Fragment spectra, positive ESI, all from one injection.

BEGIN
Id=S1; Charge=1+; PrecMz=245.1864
{86.097, 1.000} = C5H12N+
{124.087, 0.159}
{64.978, 0.120}
{183.102, 0.114}
{123.081, 0.107} = C8H11O+
{169.086, 0.088}
{90.977, 0.081}
{105.086, 0.073}
{222.932, 0.070}
END
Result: Likely formula C12H24N2O3 ([M+H]+, ion C12H25N2O3+). (p = 0.96). Eluted at 140 s.
Chance of each structure for C12H24N2O3 [M+H]+: Leucylleucine, CC(C)CC(N)C(=O)NC(CC(C)C)C(=O)O (35%); H-Leu-Ile-OH, CCC(C)C(NC(=O)C(N)CC(C)C)C(=O)O (5%); H-Ile-Leu-OH, CCC(C)C(N)C(=O)NC(CC(C)C)C(=O)O (4%); other (56%)

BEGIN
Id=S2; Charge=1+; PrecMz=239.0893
{239.089, 1.000} = C10H16NaO5+ (precursor)
{89.060, 0.079} = C4H9O2+
{179.071, 0.078} = C10H11O3+ loss of H5NaO2
{193.086, 0.077}
{133.086, 0.074} = C6H13O3+
{163.076, 0.068} = C10H11O2+ loss of H5NaO3
{195.123, 0.063}
{135.044, 0.054} = C8H7O2+
{73.029, 0.053} = C3H5O2+
{58.066, 0.053}
{84.960, 0.051}
{137.060, 0.051} = C8H9O2+
{90.977, 0.041}
{100.112, 0.038}
{109.065, 0.030} = C7H9O+
{183.044, 0.030}
{60.081, 0.028}
{186.777, 0.027}
END
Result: Composition C10H16NaO5+; not identified further. Another ion of the same compound would help confirm this. (p = 0.91). Eluted at 164 s.

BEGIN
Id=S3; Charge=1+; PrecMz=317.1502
{299.139, 1.000} = C17H19N2O3+ loss of H2O
{300.143, 0.231}
{287.139, 0.120} = C16H19N2O3+ loss of CH2O
{149.060, 0.118} = C9H9O2+
{227.118, 0.112} = C14H15N2O+ loss of C3H6O3
{150.063, 0.104}
{113.060, 0.075} = C6H9O2+
{228.121, 0.071}
{90.977, 0.070}
{108.084, 0.055}
{85.006, 0.055}
END
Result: Ion formula probably C17H21N2O4+. (p = 0.53). Eluted at 224 s.

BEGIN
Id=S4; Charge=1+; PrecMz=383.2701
{192.139, 1.000} = C12H18NO+
{119.049, 0.183} = C8H7O+
{193.142, 0.109}
{90.977, 0.046}
{120.053, 0.037}
END
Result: Composition C24H35N2O2+; not identified further. Class: Benzene and substituted derivatives. (p = 1.00). Eluted at 240 s.

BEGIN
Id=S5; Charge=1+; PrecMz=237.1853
{85.065, 1.000} = C5H9O+
{113.060, 0.463} = C6H9O2+
{90.977, 0.170}
{165.091, 0.127} = C10H13O2+ loss of C5H12
{89.060, 0.122}
{57.070, 0.117} = C4H9+
{146.061, 0.107}
{137.096, 0.098} = C9H13O+
{123.081, 0.091} = C8H11O+
{86.068, 0.089}
{147.068, 0.078}
{58.066, 0.078}
{91.891, 0.068}
{172.977, 0.067}
{135.044, 0.064}
{193.020, 0.059}
{214.759, 0.058}
{94.085, 0.055}
END
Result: Composition C15H25O2+; not identified further. (p = 1.00). Eluted at 321 s.

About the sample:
Sample origin: Homo sapiens
MS platform: Q Exactive
Sample metadata: material: serum
Dataset: U19 T1000 Serum Untargeted Metabolomics
Keywords: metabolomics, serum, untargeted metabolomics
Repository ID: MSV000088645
